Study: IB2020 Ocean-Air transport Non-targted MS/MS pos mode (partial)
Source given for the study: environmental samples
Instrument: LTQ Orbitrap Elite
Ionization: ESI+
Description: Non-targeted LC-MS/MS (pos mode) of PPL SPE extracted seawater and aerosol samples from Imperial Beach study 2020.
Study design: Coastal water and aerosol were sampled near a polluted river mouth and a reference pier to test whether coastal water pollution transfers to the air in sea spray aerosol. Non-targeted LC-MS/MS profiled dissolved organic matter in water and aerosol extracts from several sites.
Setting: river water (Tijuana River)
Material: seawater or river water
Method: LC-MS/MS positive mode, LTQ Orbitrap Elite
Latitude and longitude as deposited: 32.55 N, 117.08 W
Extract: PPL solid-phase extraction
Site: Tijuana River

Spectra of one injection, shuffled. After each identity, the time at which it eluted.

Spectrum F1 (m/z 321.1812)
168.101 100 C9H14NO2+
178.086 61 C10H12NO2+
150.091 45 C9H12NO+
275.175 42 C16H23N2O2+ (loss of CH2O2)
196.096 34 C10H14NO3+
126.091 32 C7H12NO+
303.169 27 C17H23N2O3+ (loss of H2O)
321.180 17 C17H25N2O4+ (precursor)
261.159 13 C15H21N2O2+ (loss of C2H4O2)
108.080 12 C7H10N+
293.185 10 C16H25N2O3+ (loss of CO)
169.105 8
285.159 7 C17H21N2O2+ (loss of 2 H2O)
276.178 6
233.164 6 C14H21N2O+ (loss of C3H4O3)
179.089 5
136.075 5 C8H10NO+
248.164 4 C15H22NO2+ (loss of C2H3NO2)
151.094 4
304.167 4
197.100 4
83.085 3
Interpretation: Likely formula C17H24N2O4 ([M+H]+, ion C17H25N2O4+). Observed at 5.2 min.

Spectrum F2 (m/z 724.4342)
117.054 100 C5H9O3+
89.059 98 C4H9O2+
87.043 89 C4H7O2+
133.085 80 C6H13O3+
113.059 32 C6H9O2+
177.111 16 C8H17O4+
131.070 13 C6H11O3+
161.080 13 C7H13O4+
117.090 9 C6H13O2+
107.069 8 C4H11O3+
175.096 7 C8H15O4+
73.064 6 C4H9O+
73.028 6 C3H5O2+
59.049 5 C3H7O+
95.049 5 C6H7O+
157.085 5 C8H13O3+
105.052 3
687.864 3
182.185 3
75.885 3
678.926 3
310.695 3
192.909 3
71.029 3
Interpretation: Likely formula C31H62O17 ([M+NH4]+, ion C31H66NO17+). Likely class: Carboxylic acids and derivatives. Observed at 5.0 min.
Chance of each structure for C31H62O17 [M+NH4]+: COC(=O)COCCOCCOCCOCCOCCOCCOCCOCCOCCOCCOCCOCCOCCOCCO 44% | O=C(O)CCOCCOCCOCCOCCOCCOCCOCCOCCOCCOCCOCCOCCOCCOCCO 9% | none of these 47%

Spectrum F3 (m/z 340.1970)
117.054 100 C5H9O3+
340.195 22 C14H30NO8+ (precursor)
161.081 7 C7H13O4+
118.057 6
244.153 6 C12H22NO4+ (loss of C2H8O4)
103.075 6 C5H11O2+
115.075 5 C6H11O2+
101.059 3
295.137 3
Interpretation: Likely formula C14H26O8 ([M+NH4]+, ion C14H30NO8+). Observed at 4.0 min.
Chance of each structure for C14H26O8 [M+NH4]+: CCOC(=O)CCOCCOCCOCCOCCC(=O)O 20% | CCOC(=O)CCOCCOCCOCCOCC(=O)OC 13% | none of these 67%

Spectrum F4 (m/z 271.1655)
130.049 100 C5H8NO3+
147.076 71 C5H11N2O3+
271.165 55 C13H23N2O4+ (precursor)
125.095 35 C8H13O+
129.065 34 C5H9N2O2+
254.138 20 C13H20NO4+ (loss of NH3)
142.122 15 C8H16NO+
101.070 14 C4H9N2O+
97.101 10 C7H13+
84.044 8 C4H6NO+
144.065 7
253.154 5 C13H21N2O3+ (loss of H2O)
83.060 4 C4H7N2+
225.158 4 C12H21N2O2+ (loss of CH2O2)
Interpretation: Lipid FA 8:1 amide of glutamine (C13H22N2O4, [M+H]+), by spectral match. Double-bond position and branching are not determined. Belongs to N-acyl amide. Observed at 4.6 min.

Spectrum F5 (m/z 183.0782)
127.015 100 C2H8O4P+ (loss of C4H8)
98.984 83 H4O4P+ (loss of C6H12)
155.046 55 C4H12O4P+ (loss of C2H4)
183.078 16 C6H16O4P+ (precursor)
116.994 7
100.112 6
101.115 5
Interpretation: C6H15O4P, seen as [M+H]+; assigned to Triethyl phosphate, CCOP(=O)(OCC)OCC. Likely class: Organic phosphoric acids and derivatives. Observed at 4.8 min.
Chance of each structure for C6H15O4P [M+H]+: Triethyl phosphate, CCOP(=O)(OCC)OCC 97% | none of these 3%

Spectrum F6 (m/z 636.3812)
117.054 100 C5H9O3+
87.043 80 C4H7O2+
89.059 71 C4H9O2+
133.085 66 C6H13O3+
113.059 31 C6H9O2+
131.070 17 C6H11O3+
177.111 13 C8H17O4+
161.080 10 C7H13O4+
117.091 6 C6H13O2+
59.049 6 C3H7O+
118.058 5
157.086 5 C8H13O3+
134.089 5
73.065 5 C4H9O+
175.097 4
73.028 4 C3H5O2+
107.070 4
Interpretation: Likely formula C27H54O15 ([M+NH4]+, ion C27H58NO15+). Observed at 4.8 min.
Chance of each structure for C27H54O15 [M+NH4]+: O=C(O)CCOCCOCCOCCOCCOCCOCCOCCOCCOCCOCCOCCOCCO 13% | COC(=O)COCCOCCOCCOCCOCCOCCOCCOCCOCCOCCOCCOCCO 13% | none of these 74%

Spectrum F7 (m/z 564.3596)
87.043 100 C4H7O2+
89.059 31 C4H9O2+
113.059 30 C6H9O2+
133.085 28 C6H13O3+
212.200 22 C13H26NO+
131.070 19 C6H11O3+
177.163 13 C13H21+
177.112 6 C8H17O4+
157.085 5 C8H13O3+
175.096 5 C8H15O4+
117.090 5 C6H13O2+
95.049 4 C6H7O+
73.028 4 C3H5O2+
88.047 4
73.064 3
Interpretation: Ion formula C24H54NO13+; adduct and structure open. Likely class: Organooxygen compounds. Observed at 4.6 min.

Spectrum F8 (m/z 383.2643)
133.085 100 C6H13O3+
115.075 81 C6H11O2+
75.044 77 C3H7O2+
59.049 49 C3H7O+
173.117 48 C9H17O3+
117.090 37 C6H13O2+
57.033 33 C3H5O+
73.028 26 C3H5O2+
191.127 22 C9H19O4+
113.059 22 C6H9O2+
99.080 20 C6H11O+
97.064 19 C6H9O+
91.038 11 C3H7O3+
249.169 10 C12H25O5+
134.089 5
73.064 5 C4H9O+
69.069 5 C5H9+
131.069 5 C6H11O3+
116.078 4
174.120 4
Interpretation: Likely formula C18H38O8 ([M+H]+, ion C18H39O8+). Likely class: Organooxygen compounds. Observed at 4.7 min.

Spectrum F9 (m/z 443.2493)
117.054 100 C5H9O3+
89.059 30 C4H9O2+
133.085 22 C6H13O3+
161.080 7 C7H13O4+
59.049 6 C3H7O+
87.044 3
Interpretation: Likely formula C19H38O11 ([M+H]+, ion C19H39O11+). Likely class: Carboxylic acids and derivatives. Observed at 4.1 min.
Chance of each structure for C19H38O11 [M+H]+: COC(=O)COCCOCCOCCOCCOCCOCCOCCOCCO 43% | O=C(O)CCOCCOCCOCCOCCOCCOCCOCCOCCO 10% | none of these 47%

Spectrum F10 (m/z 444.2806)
117.054 100 C5H9O3+
133.085 32 C6H13O3+
89.059 24 C4H9O2+
161.080 15 C7H13O4+
118.057 8
177.111 7 C8H17O4+
Interpretation: Likely formula C19H38O10 ([M+NH4]+, ion C19H42NO10+). Observed at 3.9 min.
Chance of each structure for C19H38O10 [M+NH4]+: CCOC(=O)CCOCCOCCOCCOCCOCCOCCOCCO 30% | CCOCCOCCOCCOCCOCCOCCOCCOCC(=O)OC 22% | none of these 48%

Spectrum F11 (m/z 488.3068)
117.054 100 C5H9O3+
133.085 30 C6H13O3+
89.059 25 C4H9O2+
161.080 14 C7H13O4+
118.057 7
177.112 7 C8H17O4+
134.089 3
Interpretation: Likely formula C21H42O11 ([M+NH4]+, ion C21H46NO11+). Likely class: Carboxylic acids and derivatives. Observed at 4.1 min.
Chance of each structure for C21H42O11 [M+NH4]+: CCOCCOCCOCCOCCOCCOCCOCCOCCOCC(=O)OC 40% | CCOC(=O)CCOCCOCCOCCOCCOCCOCCOCCOCCO 25% | none of these 35%

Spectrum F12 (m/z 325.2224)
115.075 100 C6H11O2+
133.085 65 C6H13O3+
75.043 54 C3H7O2+
173.117 38 C9H17O3+
57.033 35 C3H5O+
73.028 33 C3H5O2+
191.127 28 C9H19O4+
99.080 26 C6H11O+
113.059 25 C6H9O2+
59.049 23 C3H7O+
97.064 17 C6H9O+
91.038 8 C3H7O3+
69.070 8 C5H9+
117.091 8 C6H13O2+
307.166 8
73.064 6 C4H9O+
131.070 6 C6H11O3+
249.168 6 C12H25O5+ (loss of C3H8O2)
98.060 4
136.085 4
267.175 3
84.047 3
107.043 3
185.828 3
102.075 3
59.075 3
Interpretation: Likely formula C15H32O7 ([M+H]+, ion C15H33O7+). Observed at 3.9 min.
Chance of each structure for C15H32O7 [M+H]+: CC(O)COCC(COCC(C)OCC(C)O)OCC(C)O 12% | CC(O)COC(C)COCC(O)COC(C)COC(C)CO 5% | none of these 83%

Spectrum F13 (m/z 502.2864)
117.054 100 C5H9O3+
103.039 44 C4H7O3+
89.059 16 C4H9O2+
133.086 16 C6H13O3+
161.080 14 C7H13O4+
147.065 8 C6H11O4+
103.075 6 C5H11O2+
236.128 5 C13H18NO3+
118.058 5
87.044 5 C4H7O2+
502.283 5 C21H44NO12+ (precursor)
147.101 4
59.049 4
131.070 3
Interpretation: Likely formula C21H40O12 ([M+NH4]+, ion C21H44NO12+). Likely class: Carboxylic acids and derivatives. Observed at 4.2 min.
Chance of each structure for C21H40O12 [M+NH4]+: COC(=O)CCOCCOCCOCCOCCOCCOCCOCCOCC(=O)OC 12% | CCOC(=O)COCCOCCOCCOCCOCCOCCOCCOCC(=O)OC (in silico) 11% | COC(=O)CCOCCOCCOCCOCCOCCOCCOCCOCCC(=O)O 6% | CCOC(=O)CCOCCOCCOCCOCCOCCOCCOCCOCC(=O)O 4% | none of these 67%

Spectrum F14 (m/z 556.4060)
556.403 100 C27H58NO10+ (precursor)
364.268 59 C18H38NO6+
422.309 53 C21H44NO7+
306.226 38 C15H32NO5+
480.350 9 C24H50NO8+ (loss of C3H8O2)
230.174 8 C12H24NO3+
288.215 7 C15H30NO4+
248.184 3 C12H26NO4+
346.257 3
114.091 2 C6H12NO+
Interpretation: Formula only (level 4): ion C27H58NO10+; adduct uncertain. Observed at 5.2 min.

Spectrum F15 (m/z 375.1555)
375.153 100 C19H23N2O6+ (precursor)
301.117 52 C16H17N2O4+ (loss of C3H6O2)
315.133 44 C17H19N2O4+ (loss of C2H4O2)
287.138 34 C16H19N2O3+ (loss of C3H4O3)
269.091 28 C15H13N2O3+
347.159 26 C18H23N2O5+ (loss of CO)
283.107 24 C16H15N2O3+ (loss of C3H8O3)
311.102 20 C17H15N2O4+ (loss of C2H8O2)
255.112 19 C15H15N2O2+
343.128 19 C18H19N2O5+ (loss of CH4O)
268.096 16 C16H14NO3+
270.112 15 C16H16NO3+
298.106 14 C17H16NO4+ (loss of C2H7NO2)
326.101 11 C18H16NO5+ (loss of CH7NO)
329.148 11 C18H21N2O4+ (loss of CH2O2)
288.122 9 C16H18NO4+ (loss of C3H5NO2)
241.097 8 C14H13N2O2+
357.142 6 C19H21N2O5+ (loss of H2O)
273.124 5
300.122 5 C17H18NO4+ (loss of C2H5NO2)
266.081 4 C16H12NO3+
226.085 4 C14H12NO2+
267.113 4 C16H15N2O2+
166.049 4 C8H8NO3+
242.174 4
293.092 4
135.116 4 C10H15+
282.112 4 C17H16NO3+ (loss of C2H7NO3)
Interpretation: Likely formula C19H22N2O6 ([M+H]+, ion C19H23N2O6+). Observed at 5.5 min.

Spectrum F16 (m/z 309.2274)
59.049 100 C3H7O+
117.091 70 C6H13O2+
175.132 10 C9H19O3+
115.075 7 C6H11O2+
57.033 7 C3H5O+
99.080 5 C6H11O+
309.224 4 C15H33O6+ (precursor)
118.094 4
60.052 3
Interpretation: Likely formula C15H32O6 ([M+H]+, ion C15H33O6+). Likely class: Organooxygen compounds. Observed at 5.0 min.
Chance of each structure for C15H32O6 [M+H]+: PPG (5), CC(O)COC(C)COC(C)COC(C)COC(C)CO 30% | CC(O)COCC(C)OC(C)COCC(C)OC(C)CO 4% | CC(O)COC(C)COCC(C)OCC(C)OCC(C)O 4% | none of these 62%

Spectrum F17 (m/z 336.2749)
336.274 100 C17H38NO5+ (precursor)
86.096 84
144.138 7
188.164 5 C10H22NO2+
87.099 4
Interpretation: Level 4: C17H38NO5+. Observed at 4.1 min.

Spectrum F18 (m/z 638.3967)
133.085 100 C6H13O3+
89.059 72 C4H9O2+
177.112 23 C8H17O4+
87.044 10 C4H7O2+
145.085 10 C7H13O3+
101.059 8 C5H9O2+
131.069 6 C6H11O3+
107.069 5 C4H11O3+
Interpretation: Likely formula C27H56O15 ([M+NH4]+, ion C27H60NO15+). Likely class: Glycerolipids. Observed at 3.9 min.
Chance of each structure for C27H56O15 [M+NH4]+: OCCOCCOCCOCCOCCOCCOCCOCCOCCOCCOCCOCOCCOCCO 11% | OCCOCCOCCOCCOCCOCCOCC(O)COCCOCCOCCOCCOCCOCCO (in silico) 10% | none of these 79%

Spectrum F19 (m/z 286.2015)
286.201 100 C15H28NO4+ (precursor)
85.028 70 C4H5O2+
227.127 34 C12H19O4+ (loss of C3H9N)
97.101 5 C7H13+
60.080 5 C3H10N+
228.130 4
125.096 4 C8H13O+
144.101 3 C7H14NO2+
86.031 3
255.076 2
Interpretation: Ion formula C15H28NO4+; adduct and structure open. Observed at 5.5 min.

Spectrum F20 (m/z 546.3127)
117.054 100 C5H9O3+
103.038 45 C4H7O3+
161.080 14 C7H13O4+
133.085 7 C6H13O3+
147.065 6 C6H11O4+
89.059 6 C4H9O2+
103.075 4
87.044 3
59.049 3
207.122 3
Interpretation: Likely formula C23H44O13 ([M+NH4]+, ion C23H48NO13+). Observed at 4.4 min.
Chance of each structure for C23H44O13 [M+NH4]+: CCOC(=O)COCCOCCOCCOCCOCCOCCOCCOCCOCC(=O)OC (in silico) 13% | COC(=O)CCOCCOCCOCCOCCOCCOCCOCCOCCOCC(=O)OC 8% | COC(=O)COCCOCCOCCOCCOCCOCCOCCOCCOCCOC(C)=O 6% | CCOC(=O)CCOCCOCCOCCOCCOCCOCCOCCOCCOCC(=O)O 4% | COC(=O)CCOCCOCCOCCOCCOCCOCCOCCOCCOCCC(=O)O 3% | none of these 66%

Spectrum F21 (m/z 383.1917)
115.075 100 C6H11O2+
133.085 81 C6H13O3+
75.044 54 C3H7O2+
173.116 41 C9H17O3+
57.034 36 C3H5O+
191.127 36 C9H19O4+
113.059 30 C6H9O2+
59.049 29 C3H7O+
73.028 28 C3H5O2+
97.064 17 C6H9O+
333.087 17
99.080 15 C6H11O+
117.054 15 C5H9O3+
365.112 15
117.090 14 C6H13O2+
91.039 10 C3H7O3+
73.065 8 C4H9O+
351.095 8
249.168 8 C12H25O5+
280.227 7
351.192 6
131.070 6 C6H11O3+
182.081 6
69.070 6 C5H9+
337.081 5
365.207 5
164.071 5
365.171 4
Interpretation: Likely formula C16H30O10 ([M+H]+, ion C16H31O10+). Observed at 4.5 min.
